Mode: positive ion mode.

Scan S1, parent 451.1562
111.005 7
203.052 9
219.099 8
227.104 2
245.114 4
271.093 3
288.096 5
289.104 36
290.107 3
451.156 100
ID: C20H28NaO10+; most likely C20H28O10 as [M+Na]+. No structure assigned. Confidence 0.99. Eluted at 195 s.
Peak assignments: 451.156 C20H28NaO10+ (precursor); 289.104 C14H18NaO5+ (C6H10O5 lost); 288.096 C14H17NaO5+•; 271.093 C14H16NaO4+ (C6H12O6 lost); 245.114 C13H18NaO3+; 227.104 C13H16NaO2+; 219.099 C11H16NaO3+; 203.052 C6H12NaO6+; 111.005 C3H4NaO3+

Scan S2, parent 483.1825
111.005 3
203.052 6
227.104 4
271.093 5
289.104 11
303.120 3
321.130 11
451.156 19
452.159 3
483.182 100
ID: C21H32NaO11+; most likely C21H32O11 as [M+Na]+. No structure assigned. Confidence 0.99. Eluted at 193 s.
Peak assignments: 483.182 C21H32NaO11+ (precursor); 451.156 C20H28NaO10+ (CH4O lost); 321.130 C15H22NaO6+ (C6H10O5 lost); 303.120 C15H20NaO5+ (C6H12O6 lost); 289.104 C14H18NaO5+ (C7H14O6 lost); 271.093 C14H16NaO4+; 227.104 C13H16NaO2+; 203.052 C6H12NaO6+; 111.005 C3H4NaO3+

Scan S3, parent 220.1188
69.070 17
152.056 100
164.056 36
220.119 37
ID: C10H14N5O+; most likely C10H13N5O as [M+H]+. No structure assigned. Confidence 0.95. Eluted at 193 s.
Peak assignments: 220.119 C10H14N5O+ (precursor); 164.056 C6H6N5O+ (C4H8 lost); 152.056 C5H6N5O+ (C5H8 lost); 69.070 C5H9+ (C5H5N5O lost)
Possible structures for C10H13N5O [M+H]+ (probability): 42% 8-oxo-isopentenyladenine, CC(C)=CCNc1ncnc2[nH]c(=O)[nH]c12; 18% 6-(3-methylbut-2-enylimino)-3,5-dihydropurin-2-one, CC(C)=CCN=C1NC(=O)NC2=NC=NC21; 40% other

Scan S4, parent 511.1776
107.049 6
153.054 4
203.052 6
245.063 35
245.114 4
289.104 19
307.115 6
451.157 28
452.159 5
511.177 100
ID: C22H32NaO12+; most likely C22H32O12 as [M+Na]+. No structure assigned. Confidence 0.98. Eluted at 197 s.
Peak assignments: 511.177 C22H32NaO12+ (precursor); 451.157 C20H28NaO10+ (C2H4O2 lost); 307.115 C14H20NaO6+; 289.104 C14H18NaO5+; 245.114 C13H18NaO3+; 245.063 C8H14NaO7+; 203.052 C6H12NaO6+; 153.054 C8H9O3+; 107.049 C7H7O+

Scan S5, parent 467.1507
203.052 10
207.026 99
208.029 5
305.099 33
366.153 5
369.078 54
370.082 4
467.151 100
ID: C20H28NaO11+; most likely C20H28O11 as [M+Na]+. No structure assigned. Confidence 0.99. Eluted at 189 s.
Peak assignments: 467.151 C20H28NaO11+ (precursor); 369.078 C14H18NaO10+ (C6H10O lost); 305.099 C14H18NaO6+ (C6H10O5 lost); 207.026 C8H8NaO5+; 203.052 C6H12NaO6+

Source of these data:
Organism: Alternaria
Instrument: Q Exactive
Extract: ethyl acetate
Material: fungal culture extract
Method: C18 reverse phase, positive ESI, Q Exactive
Time: 3 weeks
Title: Chemical and Genetic Fungal Diversity
